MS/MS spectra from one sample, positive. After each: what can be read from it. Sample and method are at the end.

{"id": 1, "precursor": 426.1880, "z": "1+", "masses": [112.0373,115.0758,245.2019,262.1047,293.1513,311.1618,337.1411,338.1445,339.1480,426.1886], "heights": [7,10,3,3,4,7,100,23,3,7], "label": ["C3H7NNaO2+","C6H11O2+","","","","C18H24NaO3+","C19H22NaO4+","","","C22H29NNaO6+ (precursor)"]}
-> Ion C22H29NNaO6+, likely [M+Na]+ of C22H29NO6; structure open. Estimated probability 0.96. tR 10.3 min.

{"id": 2, "precursor": 433.2333, "z": "1+", "masses": [105.0707,109.0653,115.0760,157.1013,173.0965,185.1328,213.1277,214.1311,241.1224,242.1259,265.1224,273.1494,306.1500,338.1769], "heights": [19,13,14,17,16,30,100,19,77,13,15,17,14,17], "label": ["C8H9+","C7H9O+","C6H11O2+","C12H13+","C12H13O+","C14H17+","C15H17O+","","C16H17O2+","","","C17H21O3+","C20H20NO2+","C21H24NO3+"]}
-> Ion C23H33N2O6+, likely [M+NH4]+ of C23H29NO6; structure open. Estimated probability 0.96. tR 10.3 min.

{"id": 3, "precursor": 366.1702, "z": "1+", "masses": [88.0765,135.0807,213.1278,241.1230,244.0965,263.1068,306.1497,308.1653,311.0554,320.1647,334.1441,338.1756,348.1599,366.1701], "heights": [27,27,57,27,25,32,55,31,33,35,26,41,41,100], "label": ["C4H10NO+","C9H11O+","C15H17O+","C16H17O2+","","C18H15O2+","C20H20NO2+","C20H22NO2+","","C21H22NO2+","C21H20NO3+","C21H24NO3+","C22H22NO3+","C22H24NO4+ (precursor)"]}
-> The ion is C22H24NO4+. Estimated probability 0.99. tR 10.3 min.

{"id": 4, "precursor": 416.2067, "z": "1+", "masses": [157.1013,173.0962,185.1329,213.1277,214.1312,241.1224,242.1263,273.1490,297.0397,298.0435,320.1649,321.1449,338.1755,366.1707], "heights": [14,14,27,100,17,80,17,19,41,9,10,8,18,12], "label": ["C12H13+","C12H13O+","C14H17+","C15H17O+","","C16H17O2+","","C17H21O3+","","","C21H22NO2+","","C21H24NO3+","C22H24NO4+"]}
-> Ion C23H30NO6+, likely [M+H]+ of C23H29NO6; structure open. Estimated probability 0.96. tR 10.3 min.
Candidates for C23H29NO6 [M+H]+, with the chance of each: CC=C(C=C(C)C=C(C)C=CC=C(C)C(=O)C1C(=O)NC2(O)CCOC12)C(=O)OC: 0.20 | none of these: 0.80

{"id": 5, "precursor": 478.1836, "z": "1+", "masses": [252.0478,267.1354,268.1389,287.0765,323.2376,339.2897,341.2476,351.2317,369.2422,387.2531,418.1622,419.1687,450.1882,478.1833], "heights": [34,83,17,16,15,14,18,19,18,12,18,14,21,100], "label": ["C9H11NNaO6+","C16H20NaO2+","","C13H14NNaO5+•","","","","","","","C23H25NNaO5+","","","C25H29NNaO7+ (precursor)"]}
-> The ion is C25H29NNaO7+. This ion alone may not settle the call. Estimated probability 0.94. tR 10.4 min.

{"id": 6, "precursor": 318.1487, "z": "1+", "masses": [60.0455,93.0110,101.0604,105.0705,115.0395,135.0809,235.1126,262.1586,265.1227,271.2058,285.1698,290.1543,303.1254,318.1490], "heights": [13,13,38,13,14,36,11,10,19,15,19,30,22,100], "label": ["C2H6NO+","","C5H9O2+","C8H9+","","C9H11O+","C17H15O+","","C18H17O2+","","","C20H20NO+","C20H17NO2+•","C21H20NO2+ (precursor)"]}
-> The ion is C21H20NO2+. This ion alone may not settle the call. Estimated probability 0.96. tR 10.4 min.

{"id": 7, "precursor": 410.2687, "z": "1+", "masses": [76.0403,158.0813,199.1486,209.1327,227.1431,228.1470,235.1481,249.1279,253.1587,317.2268,318.2304,335.2371,336.2401,410.2686], "heights": [24,19,10,18,37,7,23,7,33,51,14,100,29,24], "label": ["C2H6NO2+","C7H12NO3+","C15H19+","C16H17+","C16H19O+","","C18H19+","C18H17O+","C18H21O+","C24H29+","","C24H31O+","","C26H36NO3+ (precursor)"]}
-> The ion is C26H36NO3+. This ion alone may not settle the call. Estimated probability 0.93. tR 10.4 min.

{"id": 8, "precursor": 428.2791, "z": "1+", "masses": [76.0403,115.0758,158.0814,227.1428,229.1586,243.1745,317.2269,335.2370,336.2404,337.1409,338.1446,353.2477,410.2698,428.2791], "heights": [26,16,28,17,16,12,24,100,31,19,24,34,24,21], "label": ["C2H6NO2+","C6H11O2+","C7H12NO3+","","C16H21O+","C17H23O+","C24H29+","C24H31O+","","","","C24H33O2+","C26H36NO3+","C26H38NO4+ (precursor)"]}
-> The ion is C26H38NO4+. Estimated probability 0.96. tR 10.4 min.

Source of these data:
Species: Fusarium fujikuroi
Mass spectrometer: Q Exactive
Medium: low-nitrogen ICI medium (6 mM NH4NO3)
Treatment: conditioned medium of R. solanacearum ΔrmyA mutant (no ralsolamycin)
Material: culture extract
Data set: Fusarium
Accession: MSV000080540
